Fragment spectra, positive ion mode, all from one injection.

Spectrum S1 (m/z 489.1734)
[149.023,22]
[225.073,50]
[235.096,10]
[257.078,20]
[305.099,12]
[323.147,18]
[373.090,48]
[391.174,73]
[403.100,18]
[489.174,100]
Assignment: C23H30NaO10+; most likely C23H30O10 as [M+Na]+. No structure assigned. Retention 856 s.
Annotated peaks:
m/z 489.174 precursor
m/z 403.100 C18H20NaO9+ (C5H10O lost)
m/z 373.090 C17H18NaO8+
m/z 323.147 C15H24NaO6+
m/z 305.099 C14H18NaO6+
m/z 257.078 C13H14NaO4+
m/z 235.096 C13H15O4+
m/z 225.073 C9H14NaO5+
m/z 149.023 C8H5O3+

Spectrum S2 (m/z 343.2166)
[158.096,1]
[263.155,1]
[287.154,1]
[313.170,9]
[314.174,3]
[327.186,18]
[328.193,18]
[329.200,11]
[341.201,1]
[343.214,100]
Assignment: Composition C24H27N2+; not identified further. Retention 847 s.
Annotated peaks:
m/z 343.214 precursor
m/z 329.200 C23H25N2+ (CH2 lost)
m/z 328.193 C23H24N2+•
m/z 327.186 C23H23N2+ (CH4 lost)
m/z 313.170 C22H21N2+ (C2H6 lost)
m/z 287.154 C20H19N2+ (C4H8 lost)
m/z 263.155 C18H19N2+ (C6H8 lost)
m/z 158.096 C11H12N+

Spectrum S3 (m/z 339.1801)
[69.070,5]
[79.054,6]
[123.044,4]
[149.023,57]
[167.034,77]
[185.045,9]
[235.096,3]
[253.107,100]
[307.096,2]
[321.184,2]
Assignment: C18H27O6+; most likely C18H26O6 as [M+H]+. No structure assigned. Likely class: Benzene and substituted derivatives. Retention 833 s.
Annotated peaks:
m/z 253.107 C13H17O5+ (C5H10O lost)
m/z 185.045 C8H9O5+
m/z 167.034 C8H7O4+
m/z 149.023 C8H5O3+
m/z 79.054 C6H7+
m/z 69.070 C5H9+
Candidates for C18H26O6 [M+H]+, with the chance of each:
bis(3-hydroxy-2,2-dimethylpropyl) benzene-1,4-dicarboxylate, CC(C)(CO)COC(=O)c1ccc(C(=O)OCC(C)(C)CO)cc1 (29%)
bis(5-hydroxypentyl) benzene-1,4-dicarboxylate, O=C(OCCCCCO)c1ccc(C(=O)OCCCCCO)cc1 (19%)
other (52%)

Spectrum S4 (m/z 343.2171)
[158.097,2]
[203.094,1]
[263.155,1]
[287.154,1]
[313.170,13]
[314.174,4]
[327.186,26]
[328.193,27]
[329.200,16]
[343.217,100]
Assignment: Composition C24H27N2+; not identified further. Retention 856 s.
Annotated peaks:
m/z 343.217 precursor
m/z 329.200 C23H25N2+ (CH2 lost)
m/z 328.193 C23H24N2+•
m/z 327.186 C23H23N2+ (CH4 lost)
m/z 313.170 C22H21N2+ (C2H6 lost)
m/z 287.154 C20H19N2+ (C4H8 lost)
m/z 263.155 C18H19N2+ (C6H8 lost)
m/z 158.097 C11H12N+

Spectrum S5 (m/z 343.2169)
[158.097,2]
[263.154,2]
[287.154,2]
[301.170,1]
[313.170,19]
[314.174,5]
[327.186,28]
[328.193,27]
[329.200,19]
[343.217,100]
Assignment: Composition C24H27N2+; not identified further. Retention 857 s.
Annotated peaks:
m/z 343.217 precursor
m/z 329.200 C23H25N2+ (CH2 lost)
m/z 328.193 C23H24N2+•
m/z 327.186 C23H23N2+ (CH4 lost)
m/z 313.170 C22H21N2+ (C2H6 lost)
m/z 301.170 C21H21N2+ (C3H6 lost)
m/z 287.154 C20H19N2+ (C4H8 lost)
m/z 263.154 C18H19N2+ (C6H8 lost)
m/z 158.097 C11H12N+

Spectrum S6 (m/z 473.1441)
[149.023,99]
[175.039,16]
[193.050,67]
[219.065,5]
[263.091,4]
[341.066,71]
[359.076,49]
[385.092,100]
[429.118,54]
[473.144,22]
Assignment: Composition C24H25O10+; not identified further. Likely class: Carboxylic acids and derivatives. Retention 844 s.
Annotated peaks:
m/z 473.144 precursor
m/z 429.118 C22H21O9+ (C2H4O lost)
m/z 385.092 C20H17O8+ (C4H8O2 lost)
m/z 359.076 C18H15O8+
m/z 341.066 C18H13O7+
m/z 263.091 C14H15O5+
m/z 219.065 C12H11O4+
m/z 193.050 C10H9O4+
m/z 175.039 C10H7O3+
m/z 149.023 C8H5O3+

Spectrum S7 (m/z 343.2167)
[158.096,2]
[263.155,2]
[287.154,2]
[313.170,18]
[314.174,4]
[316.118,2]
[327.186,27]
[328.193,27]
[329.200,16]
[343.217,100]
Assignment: Composition C24H27N2+; not identified further. Retention 839 s.
Annotated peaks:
m/z 343.217 precursor
m/z 329.200 C23H25N2+ (CH2 lost)
m/z 328.193 C23H24N2+•
m/z 327.186 C23H23N2+ (CH4 lost)
m/z 313.170 C22H21N2+ (C2H6 lost)
m/z 287.154 C20H19N2+ (C4H8 lost)
m/z 263.155 C18H19N2+ (C6H8 lost)
m/z 158.096 C11H12N+

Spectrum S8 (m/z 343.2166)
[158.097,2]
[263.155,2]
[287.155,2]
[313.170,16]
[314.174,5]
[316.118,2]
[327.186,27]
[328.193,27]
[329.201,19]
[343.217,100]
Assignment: Composition C24H27N2+; not identified further. Retention 839 s.
Annotated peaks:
m/z 343.217 precursor
m/z 329.201 C23H25N2+ (CH2 lost)
m/z 328.193 C23H24N2+•
m/z 327.186 C23H23N2+ (CH4 lost)
m/z 313.170 C22H21N2+ (C2H6 lost)
m/z 287.155 C20H19N2+ (C4H8 lost)
m/z 263.155 C18H19N2+ (C6H8 lost)
m/z 158.097 C11H12N+

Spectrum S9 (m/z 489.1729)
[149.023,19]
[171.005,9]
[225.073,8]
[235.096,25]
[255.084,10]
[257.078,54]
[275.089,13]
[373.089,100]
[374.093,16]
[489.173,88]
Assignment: C23H30NaO10+; most likely C23H30O10 as [M+Na]+. No structure assigned. Retention 849 s.
Annotated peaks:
m/z 489.173 precursor
m/z 373.089 C17H18NaO8+
m/z 275.089 C13H16NaO5+
m/z 257.078 C13H14NaO4+
m/z 255.084 C10H16NaO6+
m/z 235.096 C13H15O4+
m/z 225.073 C9H14NaO5+
m/z 149.023 C8H5O3+

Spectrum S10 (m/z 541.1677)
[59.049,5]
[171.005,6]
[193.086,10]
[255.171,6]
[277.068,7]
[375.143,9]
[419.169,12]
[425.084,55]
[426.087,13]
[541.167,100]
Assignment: C26H30NaO11+; most likely C26H30O11 as [M+Na]+. No structure assigned. Likely class: Carboxylic acids and derivatives. Retention 837 s.
Annotated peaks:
m/z 541.167 precursor
m/z 425.084 C20H18NaO9+
m/z 419.169 C22H27O8+
m/z 375.143 C20H23O7+
m/z 277.068 C12H14NaO6+
m/z 255.171 C16H24NaO+
m/z 193.086 C11H13O3+
m/z 59.049 C3H7O+

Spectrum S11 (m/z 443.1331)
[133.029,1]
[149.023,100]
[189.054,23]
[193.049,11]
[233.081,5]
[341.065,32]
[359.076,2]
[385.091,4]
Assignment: Tentative composition C23H23O9+. Retention 837 s.
Annotated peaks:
m/z 385.091 C20H17O8+ (C3H6O lost)
m/z 341.065 C18H13O7+
m/z 233.081 C13H13O4+
m/z 193.049 C10H9O4+
m/z 189.054 C11H9O3+
m/z 149.023 C8H5O3+

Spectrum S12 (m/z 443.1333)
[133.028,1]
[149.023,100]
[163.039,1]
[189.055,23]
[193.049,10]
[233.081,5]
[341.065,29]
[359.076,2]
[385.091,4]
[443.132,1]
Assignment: Tentative composition C23H23O9+. Retention 840 s.
Annotated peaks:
m/z 443.132 precursor
m/z 385.091 C20H17O8+ (C3H6O lost)
m/z 341.065 C18H13O7+
m/z 233.081 C13H13O4+
m/z 193.049 C10H9O4+
m/z 189.055 C11H9O3+
m/z 149.023 C8H5O3+

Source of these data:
Source given for the study: environmental samples
Acquired on: Q Exactive
Preparation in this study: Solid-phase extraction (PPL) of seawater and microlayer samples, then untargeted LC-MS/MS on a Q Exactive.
Material: dissolved organic matter
Setting: seaspray mesocosm
Extract: solid-phase extraction (PPL)
Dataset: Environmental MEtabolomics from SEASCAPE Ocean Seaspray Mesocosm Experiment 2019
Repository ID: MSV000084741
